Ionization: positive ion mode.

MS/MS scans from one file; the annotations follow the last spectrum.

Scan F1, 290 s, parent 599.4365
99.0803(0.041) <C6H11O+>
101.0956(0.025)
115.0749(0.054) <C6H11O2+>
117.0906(1.000) <C6H13O2+>
118.0953(0.068)
133.0889(0.023)
167.1010(0.025)
173.1222(0.031)
175.1327(0.805) <C9H19O3+>
176.1376(0.087)
227.1291(0.039)
233.1279(0.025)
233.1743(0.466) <C12H25O4+>
234.1779(0.086)
245.1453(0.021)
251.1865(0.023)
291.2174(0.187)
292.2194(0.035)
349.2583(0.077) <C18H37O6+>
367.2645(0.023)
407.2968(0.026)
425.3068(0.025)
583.3115(0.023)
585.3333(0.022)
596.3073(0.078)
596.3509(0.042)
597.3137(0.100)
599.4360(0.248) <precursor>
Scan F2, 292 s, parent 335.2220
89.0602(0.220)
119.0857(0.079) <C9H11+>
121.0970(0.074)
123.0454(0.055)
125.0952(0.056) <C8H13O+>
131.0842(0.058) <C10H11+>
145.0991(0.095)
169.1031(0.081)
175.1116(0.059) <C12H15O+>
177.0872(0.050)
182.0939(0.056)
199.1540(0.051)
201.1639(1.000) <C15H21+>
202.1676(0.099)
245.0726(0.051)
247.1701(0.238)
253.1927(0.106)
271.2057(0.162) <C19H27O+ loss of CH2O2 + H2O>
272.1981(0.056)
287.1561(0.060)
289.1809(0.055)
292.2020(0.075)
299.2053(0.081)
317.1983(0.082)
318.2179(0.060)
333.1631(0.077)
333.2036(0.231)
335.2209(0.749) <precursor>
Scan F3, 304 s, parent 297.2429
81.0315(0.091)
81.0700(0.173) <C6H9+>
85.0642(0.130) <C5H9O+>
95.0864(0.130)
107.0849(0.195) <C8H11+>
109.0636(0.065) <C7H9O+>
109.1007(0.080) <C8H13+>
121.0977(0.089)
123.1156(0.074) <C9H15+>
127.0764(0.108)
137.0930(0.123)
137.1278(0.067)
139.0732(0.069)
144.1082(0.071)
147.1182(0.084)
151.1129(0.080)
161.1328(0.091) <C12H17+>
169.1635(0.076)
181.0570(0.080)
182.1202(0.102)
233.2672(0.082)
243.1987(0.078)
261.2191(0.221)
262.2264(0.132)
277.2144(0.080)
279.2319(1.000) <C18H31O2+ loss of H2O>
280.2382(0.277)
297.2457(0.357)
Scan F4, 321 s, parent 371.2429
95.0866(0.014)
97.1017(0.060) <C7H13+>
107.0817(0.021)
109.1021(0.021)
111.0779(0.011)
120.0905(0.014)
125.0957(0.086) <C8H13O+>
127.1111(0.105) <C8H15O+>
128.1142(0.024)
135.0793(0.014) <C9H11O+>
153.0908(0.019) <C9H13O2+>
171.1006(0.129) <C9H15O3+>
172.1035(0.021)
183.1145(0.014)
189.1141(0.063)
192.1472(0.013)
211.1322(0.011) <C12H19O3+>
223.1187(0.012)
227.1252(0.085)
228.1315(0.011)
245.1349(0.014)
255.1217(0.011) <C13H19O5+>
293.2039(0.019)
313.1736(0.019)
335.2496(0.011)
352.2602(0.011)
369.2343(0.019)
371.2422(1.000) <precursor>
Scan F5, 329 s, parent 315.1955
115.0522(0.012)
117.0707(0.013)
131.0845(0.023) <C10H11+>
141.1256(0.022)
143.0840(0.012)
145.0624(0.031)
147.0804(0.036) <C10H11O+>
157.0630(0.039)
171.0799(0.064) <C12H11O+>
173.0951(0.020) <C12H13O+>
179.0830(0.014)
187.1113(0.571) <C13H15O+>
188.1152(0.078)
199.1109(0.089) <C14H15O+>
200.1138(0.014)
209.1327(0.034) <C16H17+>
213.1269(0.086) <C15H17O+>
214.1310(0.016)
227.1427(0.038) <C16H19O+ loss of C4H8O2>
241.1962(0.013)
251.1818(0.014)
269.1896(0.055) <C19H25O+ loss of CH2O2>
273.1480(0.015)
279.2321(0.023)
315.1952(1.000) <precursor>
Scan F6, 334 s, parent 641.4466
85.1002(0.022)
101.0594(1.000) <C5H9O2+>
102.0617(0.036)
109.1003(0.022)
117.0886(0.073)
155.1054(0.029)
159.1020(0.070) <C8H15O3+>
171.1065(0.027)
175.0742(0.026)
193.1602(0.041)
213.1855(0.025)
217.1436(0.244) <C11H21O4+>
227.1272(0.054) <C12H19O4+>
259.1661(0.040)
275.1896(0.028)
382.2263(0.023)
391.2574(0.023)
399.2379(0.028)
433.3032(0.023)
437.2753(0.036)
453.2444(0.042)
455.2819(0.023)
621.4064(0.031)
622.4124(0.030)
623.3439(0.059)
625.3505(0.030)
639.3403(0.049)
639.4232(0.126)
Scan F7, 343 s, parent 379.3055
85.1012(0.071) <C6H13+>
89.0589(0.357) <C4H9O2+>
90.0640(0.021)
99.1149(0.023)
133.0861(0.432) <C6H13O3+>
141.1686(0.028)
151.0965(0.061) <C6H15O4+>
177.1111(0.154) <C8H17O4+>
195.1197(0.049)
221.1328(0.023)
239.1488(1.000) <C10H23O6+>
240.1533(0.075)
341.2211(0.020)
379.3036(0.171) <precursor>
Scan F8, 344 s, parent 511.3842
85.1002(0.184) <C6H13+>
89.0601(0.875) <C4H9O2+>
90.0626(0.066)
99.1166(0.065) <C7H15+>
117.0899(0.081) <C6H13O2+>
121.0999(0.046)
133.0853(1.000) <C6H13O3+>
134.0915(0.159)
141.1628(0.274) <C10H21+>
177.1127(0.679) <C8H17O4+>
178.1154(0.094)
178.1663(0.065)
185.1932(0.050)
221.1385(0.220) <C10H21O5+>
239.1491(0.069) <C10H23O6+>
265.1632(0.074) <C12H25O6+>
273.2390(0.098)
283.1670(0.064)
327.2005(0.240) <C14H31O8+>
341.2069(0.058)
350.7833(0.067)
371.2256(0.972) <C16H35O9+>
372.2381(0.153)
429.3200(0.155) <C24H45O6+ loss of C2H10O3>
430.3256(0.052)
473.3786(0.053)
509.3055(0.102)
511.3869(0.374) <precursor>
Scan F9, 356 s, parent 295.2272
79.0571(0.097)
81.0330(0.116) <C5H5O+>
81.0698(0.189) <C6H9+>
91.0550(0.142)
93.0669(0.068)
99.0762(0.092)
105.0702(0.108) <C8H9+>
107.0522(0.081)
107.0839(0.101)
109.1028(0.105)
111.0918(0.083)
121.0907(0.070)
135.1153(0.130)
137.1268(0.083)
147.1156(0.158) <C11H15+>
151.1109(0.206) <C10H15O+>
152.1160(0.086)
161.1265(0.075)
165.1306(0.090)
171.1181(0.085)
179.1434(0.305) <C12H19O+>
191.1399(0.072)
193.1567(0.162)
207.1386(0.083)
259.2045(0.147) <C18H27O+ loss of 2 H2O>
277.2160(1.000) <C18H29O2+ loss of H2O>
278.2279(0.197)
295.2239(0.250) <precursor>
Scan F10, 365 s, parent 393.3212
85.1009(0.784) <C6H13+>
86.1027(0.040)
89.0586(0.468)
90.0617(0.021)
97.0997(0.042)
99.1171(0.174) <C7H15+>
100.1199(0.028)
103.0770(0.034)
107.0708(0.028)
111.1158(0.049) <C8H15+>
125.1303(0.025)
133.0849(0.339)
141.1636(0.943) <C10H21+>
142.1663(0.080)
151.0944(0.063)
177.1127(0.374)
195.1222(1.000) <C8H19O5+>
196.1264(0.049)
199.2052(0.138) <C13H27O+>
235.1518(0.069)
253.1644(0.631) <C11H25O6+>
254.1673(0.037)
393.3226(0.271) <precursor>
Scan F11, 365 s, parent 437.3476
83.0879(0.036)
85.1003(0.424) <C6H13+>
87.0415(0.073)
89.0594(0.402) <C4H9O2+>
99.1171(0.207) <C7H15+>
103.0765(0.079)
117.0895(0.029)
125.1313(0.032)
133.0854(0.662) <C6H13O3+>
141.1642(1.000) <C10H21+>
142.1689(0.033)
151.0968(0.030)
175.0985(0.049)
177.1112(0.167) <C8H17O4+>
178.1176(0.065)
181.1945(0.036)
182.1865(0.036)
195.1238(0.066)
199.2030(0.075)
221.1377(0.142) <C10H21O5+>
238.1537(0.033)
239.1497(0.864)
240.1533(0.090)
279.1819(0.094)
297.1899(0.350) <C13H29O7+>
298.1974(0.054)
435.2792(0.033)
437.3448(0.252) <precursor>
Scan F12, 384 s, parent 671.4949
85.1011(0.054) <C6H13+>
87.0447(0.030) <C4H7O2+>
89.0595(0.415) <C4H9O2+>
113.1325(0.027) <C8H17+>
117.0901(0.083) <C6H13O2+>
131.0699(0.035) <C6H11O3+>
133.0855(0.521) <C6H13O3+>
134.0888(0.040)
161.1176(0.033) <C8H17O3+>
169.1940(0.073) <C12H25+>
175.0969(0.033) <C8H15O4+>
177.1124(0.406) <C8H17O4+>
178.1154(0.040)
213.2209(0.087) <C14H29O+>
221.1380(0.186) <C10H21O5+>
257.2477(0.265) <C16H33O2+>
258.2507(0.055)
265.1646(0.109) <C12H25O6+>
301.2735(0.172) <C18H37O3+>
302.2769(0.046)
309.1907(0.086) <C14H29O7+>
353.2170(0.045) <C16H33O8+>
397.2432(0.039) <C18H37O9+>
503.3075(0.112)
504.3120(0.036)
583.4472(0.026)
627.4678(0.030) <C32H67O11+ loss of C2H4O>
671.4948(1.000) <precursor>
Scan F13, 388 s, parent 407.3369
85.1007(0.166) <C6H13+>
89.0596(0.854)
90.0624(0.022)
97.1006(0.026) <C7H13+>
99.1167(0.081) <C7H15+>
113.1320(0.052) <C8H17+>
117.0906(0.027) <C6H13O2+>
127.1461(0.030)
133.0855(0.717)
134.0892(0.032)
151.0966(0.070) <C6H15O4+>
169.1956(0.111) <C12H25+>
177.1123(0.274)
195.1241(0.051)
213.2208(0.079)
221.1378(0.057)
239.1491(0.533) <C10H23O6+>
240.1527(0.036)
257.2466(0.136)
258.2526(0.024)
301.2744(0.045)
319.2851(0.023)
363.3109(0.055)
407.3365(1.000) <precursor>
Scan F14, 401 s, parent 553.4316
85.1014(0.684) <C6H13+>
89.0601(0.331) <C4H9O2+>
99.1166(0.190) <C7H15+>
101.0954(0.088) <C6H13O+>
117.0905(0.456) <C6H13O2+>
125.1309(0.048)
133.0856(0.499) <C6H13O3+>
139.1470(0.048) <C10H19+>
141.1644(1.000) <C10H21+>
142.1665(0.110)
177.1116(0.143) <C8H17O4+>
191.1290(0.051)
199.2055(0.406) <C13H27O+>
200.2065(0.090)
221.1384(0.092) <C10H21O5+>
233.1760(0.050)
239.1515(0.227)
240.1469(0.056)
257.2485(0.326)
258.2523(0.118)
279.1797(0.127) <C13H27O6+>
297.1912(0.200)
315.2903(0.085)
337.2145(0.148)
355.2321(0.158) <C16H35O8+>
395.2644(0.069)
413.2813(0.056)
553.4340(0.200) <precursor>
Scan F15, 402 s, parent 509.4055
85.1013(0.391) <C6H13+>
89.0607(0.243)
99.0799(0.048) <C6H11O+>
99.1173(0.197) <C7H15+>
101.0946(0.083)
117.0905(0.533) <C6H13O2+>
133.0851(0.211)
139.1477(0.089) <C10H19+>
141.1633(1.000) <C10H21+>
142.1669(0.117)
147.1002(0.069) <C7H15O3+>
159.1366(0.042) <C9H19O2+>
175.1314(0.102)
177.1119(0.289)
195.1218(0.229) <C8H19O5+>
199.2045(0.307) <C13H27O+>
200.2100(0.095)
235.1555(0.102)
253.1648(0.177) <C11H25O6+>
257.2476(0.324) <C16H33O2+>
258.2554(0.057)
293.1946(0.088) <C14H29O6+>
311.2078(0.129)
315.2932(0.077)
327.2018(0.041)
351.2350(0.066)
369.2502(0.056)
509.4036(0.123) <precursor>
Scan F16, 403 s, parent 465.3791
85.1014(0.697) <C6H13+>
89.0600(0.116)
99.1169(0.174) <C7H15+>
101.0961(0.082) <C6H13O+>
103.0726(0.065)
117.0908(0.423) <C6H13O2+>
118.0957(0.048)
133.0868(0.213)
141.1633(1.000) <C10H21+>
142.1651(0.077)
151.0949(0.148)
175.1329(0.073) <C9H19O3+>
181.1962(0.061)
191.1274(0.147) <C9H19O4+>
199.2066(0.255)
209.1375(0.181) <C9H21O5+>
249.1703(0.108)
257.2473(0.116) <C16H33O2+>
258.2520(0.041)
267.1795(0.107) <C12H27O6+>
283.1765(0.037)
307.2085(0.051)
325.2218(0.054) <C15H33O7+>
431.3143(0.083)
445.3282(0.052)
447.3029(0.047)
463.3006(0.034)
465.3800(0.103) <precursor>
Scan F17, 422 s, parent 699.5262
85.1015(0.092) <C6H13+>
87.0443(0.063) <C4H7O2+>
89.0593(0.417) <C4H9O2+>
97.1019(0.042) <C7H13+>
99.1164(0.044) <C7H15+>
117.0897(0.057) <C6H13O2+>
127.1463(0.038)
133.0858(0.509) <C6H13O3+>
134.0897(0.059)
161.1162(0.053) <C8H17O3+>
177.1117(0.283) <C8H17O4+>
178.1172(0.049)
197.2275(0.047)
221.1385(0.158) <C10H21O5+>
241.2525(0.045) <C16H33O+>
265.1640(0.088) <C12H25O6+>
285.2791(0.223) <C18H37O2+>
286.2812(0.049)
309.1912(0.054)
329.3043(0.185) <C20H41O3+>
330.3094(0.039)
353.2173(0.047)
397.2426(0.029) <C18H37O9+>
459.2790(0.036) <C20H43O11+>
503.3055(0.138) <C22H47O12+>
504.3105(0.052)
655.4988(0.056) <C34H71O11+ loss of C2H4O>
699.5255(1.000) <precursor>
Scan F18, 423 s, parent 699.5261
85.1005(0.049) <C6H13+>
87.0432(0.069) <C4H7O2+>
89.0598(0.418) <C4H9O2+>
90.0622(0.040)
117.0896(0.075)
133.0862(0.449) <C6H13O3+>
161.1191(0.056)
175.1308(0.049)
177.1118(0.473) <C8H17O4+>
178.1160(0.065)
197.2260(0.072) <C14H29+>
221.1394(0.159)
233.1750(0.042) <C12H25O4+>
241.2534(0.049)
265.1617(0.101)
285.2791(0.155) <C18H37O2+>
286.2755(0.046)
309.1947(0.049)
329.3045(0.140) <C20H41O3+>
330.3142(0.048)
353.2144(0.060)
369.2373(0.050)
397.2438(0.041)
503.3115(0.073)
504.3055(0.043)
611.4702(0.065) <C32H67O10+ loss of C4H8O2>
697.4645(0.050)
699.5256(1.000) <precursor>
Scan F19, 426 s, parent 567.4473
85.1005(0.044) <C6H13+>
87.0451(0.066)
89.0594(0.593) <C4H9O2+>
108.0851(0.045)
113.1332(0.058) <C8H17+>
117.0903(0.130) <C6H13O2+>
127.1495(0.051)
133.0857(0.671) <C6H13O3+>
161.1169(0.063) <C8H17O3+>
175.1328(0.068) <C9H19O3+>
177.1125(0.521) <C8H17O4+>
178.1173(0.050)
186.1240(0.045)
197.2249(0.087) <C14H29+>
221.1370(0.155) <C10H21O5+>
241.2525(0.068) <C16H33O+>
265.1644(0.044) <C12H25O6+>
285.2800(0.257)
309.1890(0.047) <C14H29O7+>
327.2015(0.053) <C14H31O8+>
329.3087(0.154)
330.3091(0.051)
371.2288(0.235)
372.2300(0.055)
389.2498(0.047)
479.3887(0.055)
523.4168(0.045)
567.4446(1.000) <precursor>
Scan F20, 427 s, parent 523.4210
85.1008(0.153) <C6H13+>
89.0594(0.870)
97.1000(0.041) <C7H13+>
99.1173(0.046) <C7H15+>
111.1170(0.042) <C8H15+>
113.1329(0.060) <C8H17+>
117.0908(0.067) <C6H13O2+>
127.1476(0.051) <C9H19+>
133.0862(0.764)
134.0878(0.049)
141.1631(0.036) <C10H21+>
161.1175(0.039) <C8H17O3+>
177.1115(0.411)
178.1152(0.038)
197.2264(0.108) <C14H29+>
221.1393(0.148)
239.1491(0.056) <C10H23O6+>
241.2517(0.094) <C16H33O+>
265.1629(0.034)
283.1721(0.051)
285.2790(0.333) <C18H37O2+>
286.2865(0.049)
327.2010(0.363) <C14H31O8+>
328.2041(0.043)
329.3054(0.215)
435.3668(0.037) <C24H51O6+ loss of C4H8O2>
479.3915(0.074)
523.4196(1.000) <precursor>

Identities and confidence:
F1 (599.4365): [M+H]+ of C30H62O11: PPG (10), CC(O)COC(C)COC(C)COC(C)COC(C)COC(C)COC(C)COC(C)COC(C)COC(C)CO, or an isomer much like it. Likely class: Organooxygen compounds.
Ranked candidates for C30H62O11 [M+H]+: PPG (10), CC(O)COC(C)COC(C)COC(C)COC(C)COC(C)COC(C)COC(C)COC(C)COC(C)CO: 0.44; CC(O)COC(C)COC(C)COC(C)COC(C)COCC(C)OCC(C)OCC(C)OCC(C)OCC(C)O: 0.13; other: 0.43
F2 (335.2220): Composition C20H31O4+; not identified further.
F3 (297.2429): Composition C18H33O3+; not identified further.
F4 (371.2429): Composition C20H35O6+; not identified further.
F5 (315.1955): Neutral formula C20H26O3 ([M+H]+); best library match 1,4a-dimethyl-9-oxo-7-propan-2-yl-3,4,10,10a-tetrahydro-2H-phenanthrene-1-carboxylic acid, SMILES CC(C)c1ccc2c(c1)C(=O)CC1C(C)(C(=O)O)CCCC21C. Belongs to Lipids and lipid-like molecules > Prenol lipids.
F6 (641.4466): Composition C32H65O12+; not identified further.
F7 (379.3055): Ion C20H43O6+, likely [M+H]+ of C20H42O6; structure open. Likely class: Organooxygen compounds.
Ranked candidates for C20H42O6 [M+H]+: 2-[2-[2-[2-(2-decoxyethoxy)ethoxy]ethoxy]ethoxy]ethanol, CCCCCCCCCCOCCOCCOCCOCCOCCO: 0.43; CCCCCCCCC(C)OCCOCCOCCOCCOCCO: 0.17; CCCCCCC(C)CCOCCOCCOCCOCCOCCO: 0.04; other: 0.36
F8 (511.3842): Ion C26H55O9+, likely [M+H]+ of C26H54O9; structure open. Likely class: Organooxygen compounds.
Ranked candidates for C26H54O9 [M+H]+: CCCCCCCCCCOCCOCCOCCOCCOCCOCCOCCOCCO: 0.27; other: 0.73
F9 (295.2272): Composition C18H31O3+; not identified further. Likely class: Fatty Acyls.
F10 (393.3212): Ion C21H45O6+, likely [M+H]+ of C21H44O6; structure open. Likely class: Organooxygen compounds.
Ranked candidates for C21H44O6 [M+H]+: CCCCCCCCCCOCC(C)OCCOCCOCCOCCO (in silico): 0.14; other: 0.86
F11 (437.3476): Ion C23H49O7+, likely [M+H]+ of C23H48O7; structure open. Likely class: Organooxygen compounds.
Ranked candidates for C23H48O7 [M+H]+: CCCCCCCCCCOCC(C)OCCOCCOCCOCCOCCO (in silico): 0.16; other: 0.84
F12 (671.4949): Ion C34H71O12+, likely [M+H]+ of C34H70O12; structure open. Likely class: Organooxygen compounds.
Ranked candidates for C34H70O12 [M+H]+: CCCCCCCCCCCCOCCOCCOCCOCCOCCOCCOCCOCCOCCOCCOCCO: 0.45; other: 0.55
F13 (407.3369): Putatively Laureth-5 (C22H46O6, [M+H]+): C(COCCOCCOCCOCCO)OCCCCCCCCCCCC Chain, branch and double-bond positions are not determined. (Organic oxygen compounds > Organooxygen compounds)
F14 (553.4316): Ion C29H61O9+, likely [M+H]+ of C29H60O9; structure open. Likely class: Organooxygen compounds.
Ranked candidates for C29H60O9 [M+H]+: CCCCCCCCCCOCC(C)OCC(C)OCC(C)OCCOCCOCCOCCOCCO (in silico): 0.17; other: 0.83
F15 (509.4055): Ion C27H57O8+, likely [M+H]+ of C27H56O8; structure open. Likely class: Organooxygen compounds.
Ranked candidates for C27H56O8 [M+H]+: CCCCCCCCCCOCC(C)OCC(C)OCC(C)OCCOCCOCCOCCO (in silico): 0.19; other: 0.81
F16 (465.3791): Ion C25H53O7+, likely [M+H]+ of C25H52O7; structure open. Likely class: Organooxygen compounds.
Ranked candidates for C25H52O7 [M+H]+: CCCCCCCCCCOCC(C)OCC(C)OCC(C)OCCOCCOCCO (in silico): 0.14; other: 0.86
F17 (699.5262): Ion C36H75O12+, likely [M+H]+ of C36H74O12; structure open. Likely class: Organooxygen compounds.
Ranked candidates for C36H74O12 [M+H]+: CCCCCCCCCCCCCCOCCOCCOCCOCCOCCOCCOCCOCCOCCOCCOCCO: 0.47; other: 0.53
F18 (699.5261): Ion C36H75O12+, likely [M+H]+ of C36H74O12; structure open. Likely class: Organooxygen compounds.
Ranked candidates for C36H74O12 [M+H]+: CCCCCCCCCCCCCCOCCOCCOCCOCCOCCOCCOCCOCCOCCOCCOCCO: 0.47; other: 0.53
F19 (567.4473): Ion C30H63O9+, likely [M+H]+ of C30H62O9; structure open. Likely class: Organooxygen compounds.
Ranked candidates for C30H62O9 [M+H]+: CCCCCCCCCCCCCCOCCOCCOCCOCCOCCOCCOCCOCCO: 0.49; other: 0.51
F20 (523.4210): Ion C28H59O8+, likely [M+H]+ of C28H58O8; structure open. Likely class: Organooxygen compounds.
Ranked candidates for C28H58O8 [M+H]+: CCCCCCCCCCCCCCOCCOCCOCCOCCOCCOCCOCCO: 0.45; other: 0.55
